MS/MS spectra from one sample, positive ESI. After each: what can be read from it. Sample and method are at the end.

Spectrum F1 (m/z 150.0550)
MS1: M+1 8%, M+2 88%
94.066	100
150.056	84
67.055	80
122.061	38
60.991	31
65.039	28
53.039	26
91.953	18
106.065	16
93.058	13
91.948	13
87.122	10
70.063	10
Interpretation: The ion is C8H8NO2+. Class: Pyridines and derivatives. Estimated probability 1.00. RT = 311 s Energy setting: 53.
Peak assignments: 150.056 precursor; 122.061 C7H8NO+ (loss of CO); 106.065 C7H8N+ (loss of CO2); 94.066 C6H8N+ (loss of C2O2); 93.058 C6H7N+•; 67.055 C5H7+ (loss of C3HNO2); 65.039 C5H5+ (loss of C3H3NO2); 53.039 C4H5+ (loss of C4H3NO2)

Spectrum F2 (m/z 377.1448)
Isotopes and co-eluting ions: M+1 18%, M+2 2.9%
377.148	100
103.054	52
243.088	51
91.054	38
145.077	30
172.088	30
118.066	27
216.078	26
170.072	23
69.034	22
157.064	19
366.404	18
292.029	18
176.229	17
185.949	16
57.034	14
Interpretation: Tentative: Riboflavin (C17H20N4O6, [M+H]+), c12cc(C)c(C)cc1nc1c(=O)[nH]c(=O)nc-1n2CC(O)C(O)C(O)CO, or a close isomer. (Organoheterocyclic compounds > Pteridines and derivatives). RT = 311 s Energy setting: 53.
Peak assignments: 377.148 precursor; 243.088 C12H11N4O2+; 216.078 C11H10N3O2+; 172.088 C10H10N3+; 170.072 C10H8N3+; 145.077 C9H9N2+; 118.066 C8H8N+; 103.054 C8H7+; 91.054 C7H7+; 69.034 C4H5O+; 57.034 C3H5O+

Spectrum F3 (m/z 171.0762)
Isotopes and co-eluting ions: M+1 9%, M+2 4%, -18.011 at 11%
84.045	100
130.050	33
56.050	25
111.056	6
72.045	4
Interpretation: The ion is C7H11N2O3+. Estimated probability 1.00. RT = 311 s Energy setting: 53.
Peak assignments: 130.050 C5H8NO3+ (loss of C2H3N); 111.056 C5H7N2O+ (loss of C2H4O2); 84.045 C4H6NO+ (loss of C3H5NO2); 56.050 C3H6N+

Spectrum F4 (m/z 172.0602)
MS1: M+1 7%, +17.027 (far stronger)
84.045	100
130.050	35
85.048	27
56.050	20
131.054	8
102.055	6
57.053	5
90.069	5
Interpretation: The ion is C7H10NO4+. Estimated probability 0.99. RT = 311 s Energy setting: 53.
Possible structures (probability): 1-acetyl-5-oxopyrrolidine-2-carboxylic acid, CC(=O)N1C(=O)CCC1C(=O)O as [M+H]+: 0.12; N-acetyl-dl-glutamic acid, CC(=O)NC(CCC(=O)O)C(=O)O as [M+H-H2O]+: 0.03; something else: 0.85
Peak assignments: 130.050 C5H8NO3+ (loss of C2H2O); 102.055 C4H8NO2+ (loss of C3H2O2); 84.045 C4H6NO+ (loss of C3H4O3); 56.050 C3H6N+

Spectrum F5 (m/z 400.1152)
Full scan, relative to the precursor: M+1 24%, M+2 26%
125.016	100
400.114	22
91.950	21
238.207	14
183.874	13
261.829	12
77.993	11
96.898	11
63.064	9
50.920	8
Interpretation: No confident match or formula. RT = 312 s Energy setting: 53.

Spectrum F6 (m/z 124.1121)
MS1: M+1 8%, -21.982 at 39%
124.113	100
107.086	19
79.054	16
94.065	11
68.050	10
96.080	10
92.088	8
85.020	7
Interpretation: The ion is C8H14N+. Estimated probability 0.94. RT = 314 s Energy setting: 53.
Peak assignments: 124.113 precursor; 107.086 C8H11+ (loss of NH3); 94.065 C6H8N+ (loss of C2H6); 79.054 C6H7+ (loss of C2H7N); 68.050 C4H6N+ (loss of C4H8)

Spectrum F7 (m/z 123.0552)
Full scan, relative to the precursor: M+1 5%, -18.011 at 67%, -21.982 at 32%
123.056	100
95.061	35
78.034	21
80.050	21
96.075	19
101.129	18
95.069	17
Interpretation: Ion C6H7N2O+, likely [M+H]+ of C6H6N2O; structure open. Estimated probability 0.95. RT = 315 s Energy setting: 53.
Possible structures for C6H6N2O [M+H]+ (probability): Nicotinamide, NC(=O)c1cccnc1: 0.05; 2-amino-4-iminocyclohexa-2,5-dien-1-one, N=C1C=CC(=O)C(N)=C1: 0.05; Isonicotinamide, NC(=O)c1ccncc1: 0.05; 4,5-dihydro-1H-pyrrolo[3,4-b]pyrrol-6-one, O=C1NCc2cc[nH]c21: 0.03; something else: 0.82
Peak assignments: 123.056 precursor; 95.061 C5H7N2+ (loss of CO); 80.050 C5H6N+ (loss of HNCO); 78.034 C5H4N+ (loss of CH3NO)

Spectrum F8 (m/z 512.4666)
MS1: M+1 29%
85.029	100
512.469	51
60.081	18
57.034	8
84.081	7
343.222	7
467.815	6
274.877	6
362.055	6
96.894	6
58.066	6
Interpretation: The ion is C31H62NO4+. Class: Fatty Acyls. Estimated probability 1.00. RT = 325 s Energy setting: 53.
Peak assignments: 512.469 precursor; 85.029 C4H5O2+; 84.081 C5H10N+; 60.081 C3H10N+; 58.066 C3H8N+; 57.034 C3H5O+

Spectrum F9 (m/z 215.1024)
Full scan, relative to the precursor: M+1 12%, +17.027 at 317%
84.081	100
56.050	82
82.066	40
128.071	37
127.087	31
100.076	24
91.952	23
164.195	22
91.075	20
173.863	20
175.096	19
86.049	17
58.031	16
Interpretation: The ion is C9H15N2O4+. Class: Carboxylic acids and derivatives. Estimated probability 1.00. RT = 328 s Energy setting: 53.
Peak assignments: 128.071 C6H10NO2+ (loss of C3H5NO2); 127.087 C6H11N2O+ (loss of C3H4O3); 100.076 C5H10NO+; 91.075 C4H11O2+; 84.081 C5H10N+; 82.066 C5H8N+; 56.050 C3H6N+

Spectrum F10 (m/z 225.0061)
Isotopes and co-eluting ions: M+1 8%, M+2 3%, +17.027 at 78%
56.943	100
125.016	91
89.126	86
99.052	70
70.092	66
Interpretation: Not annotated. RT = 328 s Energy setting: 53.

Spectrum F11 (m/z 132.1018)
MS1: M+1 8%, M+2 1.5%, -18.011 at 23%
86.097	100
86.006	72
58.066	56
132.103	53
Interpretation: The ion is C6H14NO2+. Class: Carboxylic acids and derivatives. Estimated probability 0.99. RT = 331 s Energy setting: 53.
Possible structures for C6H13NO2 [M+H]+ (probability): N,N-Diethylglycine, CCN(CC)CC(=O)O: 0.30; Isoleucine, CCC(C)C(N)C(=O)O: 0.05; [methyl(propyl)amino]methyl formate, CCCN(C)COC=O: 0.03; something else: 0.62
Peak assignments: 132.103 precursor; 86.097 C5H12N+ (loss of CH2O2); 58.066 C3H8N+ (loss of C3H6O2)

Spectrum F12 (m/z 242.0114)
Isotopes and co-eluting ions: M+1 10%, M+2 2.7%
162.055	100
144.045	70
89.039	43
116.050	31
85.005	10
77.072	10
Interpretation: Ion C9H8NO5S+, likely [M+H]+ of C9H7NO5S; structure open. Estimated probability 0.99. RT = 331 s Energy setting: 53.
Possible structures for C9H7NO5S [M+H]+ (probability): 2,8-Quinolinediol 2-sulfate, O=S(=O)(O)Oc1ccc2cccc(O)c2n1: 0.07; O=S(=O)(O)Oc1cc(O)c2ccccc2n1 (in silico): 0.04; something else: 0.89
Peak assignments: 162.055 C9H8NO2+ (loss of SO3); 144.045 C9H6NO+ (loss of H2O4S); 116.050 C8H6N+; 89.039 C7H5+

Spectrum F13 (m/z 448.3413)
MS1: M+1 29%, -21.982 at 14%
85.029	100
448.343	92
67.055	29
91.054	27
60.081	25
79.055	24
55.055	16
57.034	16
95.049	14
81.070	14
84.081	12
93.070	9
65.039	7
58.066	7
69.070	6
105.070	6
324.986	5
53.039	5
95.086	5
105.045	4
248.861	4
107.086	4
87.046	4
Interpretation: C27H45NO4, [M+H]+: CAR 20:4 or an isomer (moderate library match). Belongs to acylcarnitine. RT = 334 s Energy setting: 53.
Peak assignments: 448.343 precursor; 107.086 C8H11+; 105.070 C8H9+; 95.086 C7H11+; 93.070 C7H9+; 91.054 C7H7+; 85.029 C4H5O2+; 84.081 C5H10N+; 81.070 C6H9+; 79.055 C6H7+; 69.070 C5H9+; 67.055 C5H7+; 60.081 C3H10N+; 58.066 C3H8N+; 57.034 C3H5O+; 55.055 C4H7+

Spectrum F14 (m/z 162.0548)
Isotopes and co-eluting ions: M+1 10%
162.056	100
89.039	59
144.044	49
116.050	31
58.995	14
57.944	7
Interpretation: The ion is C9H8NO2+. Estimated probability 1.00. RT = 334 s Energy setting: 53.
Peak assignments: 162.056 precursor; 144.044 C9H6NO+ (loss of H2O); 116.050 C8H6N+ (loss of CH2O2); 89.039 C7H5+ (loss of C2H3NO2)

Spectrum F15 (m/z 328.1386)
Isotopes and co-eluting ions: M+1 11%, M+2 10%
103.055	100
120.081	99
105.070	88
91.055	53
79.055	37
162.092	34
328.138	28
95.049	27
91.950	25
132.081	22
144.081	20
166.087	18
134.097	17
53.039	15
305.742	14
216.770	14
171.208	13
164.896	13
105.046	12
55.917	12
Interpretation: Ion C15H22NO7+, likely [M+H]+ of C15H21NO7; structure open. Estimated probability 0.97. RT = 338 s Energy setting: 53.
Possible structures for C15H21NO7 [M+H]+ (probability): O=CC(NC(Cc1ccccc1)C(=O)O)C(O)C(O)C(O)CO: 0.13; O=C(O)C(Cc1ccccc1)NC1OC(CO)C(O)C(O)C1O (in silico): 0.05; something else: 0.82
Peak assignments: 328.138 precursor; 166.087 C9H12NO2+; 162.092 C10H12NO+; 144.081 C10H10N+; 134.097 C9H12N+; 132.081 C9H10N+; 120.081 C8H10N+; 105.070 C8H9+; 103.055 C8H7+; 95.049 C6H7O+; 91.055 C7H7+; 79.055 C6H7+; 53.039 C4H5+

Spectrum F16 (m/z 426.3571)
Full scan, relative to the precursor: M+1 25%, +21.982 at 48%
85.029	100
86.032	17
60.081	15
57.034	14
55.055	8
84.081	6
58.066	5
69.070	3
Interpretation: [M+H]+ of C25H47NO4. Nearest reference: CAR 18:1; the fit is partial. (acylcarnitine). RT = 341 s Energy setting: 53.
Peak assignments: 85.029 C4H5O2+; 69.070 C5H9+; 60.081 C3H10N+; 57.034 C3H5O+; 55.055 C4H7+

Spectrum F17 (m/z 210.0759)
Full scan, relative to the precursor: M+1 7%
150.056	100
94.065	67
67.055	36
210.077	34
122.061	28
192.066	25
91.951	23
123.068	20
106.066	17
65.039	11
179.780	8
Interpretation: Ion C10H12NO4+, likely [M+H]+ of C10H11NO4; structure open. Class: Pyridines and derivatives. Estimated probability 0.88. RT = 341 s Energy setting: 53.
Possible structures for C10H11NO4 [M+H]+ (probability): (4-formyl-5-hydroxy-6-methyl-3-pyridinyl)methyl acetate, CC(=O)OCc1cnc(C)c(O)c1C=O (in silico): 0.17; 3-(4-formyl-5-hydroxy-6-methyl-3-pyridinyl)propanoic acid, Cc1ncc(CCC(=O)O)c(C=O)c1O: 0.05; something else: 0.78
Peak assignments: 210.077 precursor; 192.066 C10H10NO3+ (loss of H2O); 150.056 C8H8NO2+ (loss of C2H4O2); 123.068 C7H9NO+•; 122.061 C7H8NO+ (loss of C3H4O3); 106.066 C7H8N+; 94.065 C6H8N+; 67.055 C5H7+; 65.039 C5H5+

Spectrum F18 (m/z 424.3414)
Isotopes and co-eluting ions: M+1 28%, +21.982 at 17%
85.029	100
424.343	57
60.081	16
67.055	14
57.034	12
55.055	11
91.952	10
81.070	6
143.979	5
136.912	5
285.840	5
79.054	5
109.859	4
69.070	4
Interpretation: The ion is C25H46NO4+. Class: Fatty Acyls. Estimated probability 1.00. RT = 342 s Energy setting: 53.
Peak assignments: 424.343 precursor; 85.029 C4H5O2+; 81.070 C6H9+; 79.054 C6H7+; 67.055 C5H7+; 60.081 C3H10N+; 57.034 C3H5O+; 55.055 C4H7+

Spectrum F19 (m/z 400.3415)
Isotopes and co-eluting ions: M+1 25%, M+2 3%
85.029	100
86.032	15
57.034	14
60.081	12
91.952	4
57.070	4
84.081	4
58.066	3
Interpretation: The ion is C23H46NO4+. Class: Fatty Acyls. Estimated probability 1.00. RT = 348 s Energy setting: 53.
Peak assignments: 85.029 C4H5O2+; 60.081 C3H10N+; 57.034 C3H5O+

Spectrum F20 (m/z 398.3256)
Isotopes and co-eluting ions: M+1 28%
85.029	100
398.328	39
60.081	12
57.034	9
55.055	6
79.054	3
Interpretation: The ion is C23H44NO4+. Class: Fatty Acyls. Estimated probability 1.00. RT = 348 s Energy setting: 53.
Peak assignments: 398.328 precursor; 85.029 C4H5O2+; 60.081 C3H10N+; 57.034 C3H5O+; 55.055 C4H7+

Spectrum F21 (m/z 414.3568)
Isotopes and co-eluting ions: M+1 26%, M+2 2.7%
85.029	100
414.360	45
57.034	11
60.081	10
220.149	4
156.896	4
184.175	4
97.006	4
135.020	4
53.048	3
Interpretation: The ion is C24H48NO4+. Class: Fatty Acyls. Estimated probability 1.00. RT = 352 s Energy setting: 53.
Peak assignments: 414.360 precursor; 85.029 C4H5O2+; 60.081 C3H10N+; 57.034 C3H5O+

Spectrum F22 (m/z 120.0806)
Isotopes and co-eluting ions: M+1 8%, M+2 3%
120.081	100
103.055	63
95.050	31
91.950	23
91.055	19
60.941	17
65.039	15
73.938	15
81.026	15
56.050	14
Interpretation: The ion is C8H10N+. Estimated probability 1.00. RT = 352 s Energy setting: 53.
Peak assignments: 120.081 precursor; 103.055 C8H7+ (loss of NH3); 91.055 C7H7+ (loss of CH3N); 65.039 C5H5+ (loss of C3H5N); 56.050 C3H6N+ (loss of C5H4)

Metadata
Organism or sample type: Rattus norvegicus
Instrument: Thermo Q Exactive Orbitrap
Time: 3 weeks treatment
Treatment: vehicle (saline)
Health: control (group housed)
Material: serum
Sample metadata: chromatography: HILIC; SeQuant ZIC-HILIC (150 x 2.1mm,5um); group: Control
Dataset: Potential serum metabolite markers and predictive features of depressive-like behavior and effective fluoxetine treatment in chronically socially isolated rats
